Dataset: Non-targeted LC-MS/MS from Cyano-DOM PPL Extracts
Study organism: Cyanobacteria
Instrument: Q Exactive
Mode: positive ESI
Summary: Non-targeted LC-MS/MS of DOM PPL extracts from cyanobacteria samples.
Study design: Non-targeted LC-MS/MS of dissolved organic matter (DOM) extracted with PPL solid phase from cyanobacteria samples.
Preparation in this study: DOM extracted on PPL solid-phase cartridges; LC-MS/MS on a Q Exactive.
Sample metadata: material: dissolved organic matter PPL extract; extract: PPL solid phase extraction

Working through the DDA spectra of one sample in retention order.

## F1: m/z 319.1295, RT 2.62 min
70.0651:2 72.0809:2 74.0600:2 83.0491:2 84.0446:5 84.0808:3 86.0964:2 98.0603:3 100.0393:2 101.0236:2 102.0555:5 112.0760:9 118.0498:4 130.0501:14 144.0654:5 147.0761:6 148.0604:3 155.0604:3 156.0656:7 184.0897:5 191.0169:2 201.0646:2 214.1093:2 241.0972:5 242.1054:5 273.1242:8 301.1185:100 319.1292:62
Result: The ion is C16H19N2O5+. Confidence 0.98.

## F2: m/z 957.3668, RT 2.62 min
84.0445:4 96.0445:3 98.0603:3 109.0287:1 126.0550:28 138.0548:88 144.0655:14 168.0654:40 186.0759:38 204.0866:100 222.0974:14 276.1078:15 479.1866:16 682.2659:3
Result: The ion is C38H61N4O24+. Class: Organooxygen compounds. Confidence 0.90.
Possible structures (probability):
  CC(=O)NC1C(OC2C(CO)OC(OC3C(CO)OC(OC4C5COC(O5)C(NC(C)=O)C4OC(C)C(=O)O)C(NC(C)=O)C3O)C(NC(C)=O)C2OC(C)C(=O)O)OC(CO)C(O)C1O as [M+H]+ 27%
  opyranose, CC(=O)NC1C(OC2C(CO)OC(OC3C(CO)OC(OC4C(CO)OC(O)C(NC(C)=O)C4OC(C)C(=O)O)C(NC(C)=O)C3O)C(NC(C)=O)C2OC(C)C(=O)O)OC(CO)C(O)C1O as [M+H-H2O]+ 11%
  CC(=O)NC1C(O)OC(CO)C(OC2OC(CO)C(OC3OC(CO)C(OC4OC(CO)C(O)C(OC(C)C(=O)O)C4NC(C)=O)C(O)C3NC(C)=O)C(OC(C)C(=O)O)C2NC(C)=O)C1O as [M+H-H2O]+ 8%
  not listed 54%

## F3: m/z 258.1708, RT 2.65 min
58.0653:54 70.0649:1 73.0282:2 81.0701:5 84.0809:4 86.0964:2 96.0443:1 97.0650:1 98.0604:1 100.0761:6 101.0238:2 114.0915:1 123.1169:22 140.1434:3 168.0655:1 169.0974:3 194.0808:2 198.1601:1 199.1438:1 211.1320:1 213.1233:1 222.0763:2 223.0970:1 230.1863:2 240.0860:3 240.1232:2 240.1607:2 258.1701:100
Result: Peaks explained: 140.1434 C9H18N+, 123.1169 C9H15+, 100.0761 C5H10NO+, 84.0809 C5H10N+, 81.0701 C6H9+, 58.0653 C3H8N+. Likely formula C13H23NO4 ([M+H]+, ion C13H24NO4+). Confidence 0.94.
Possible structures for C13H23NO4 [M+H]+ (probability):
  4-oxo-4-(2,2,6,6-tetramethylpiperidin-4-yl)oxybutanoic acid, CC1(C)CC(OC(=O)CCC(=O)O)CC(C)(C)N1 39%
  COC(=O)CC(=O)OC1CC(C)(C)NC(C)(C)C1 7%
  not listed 54%
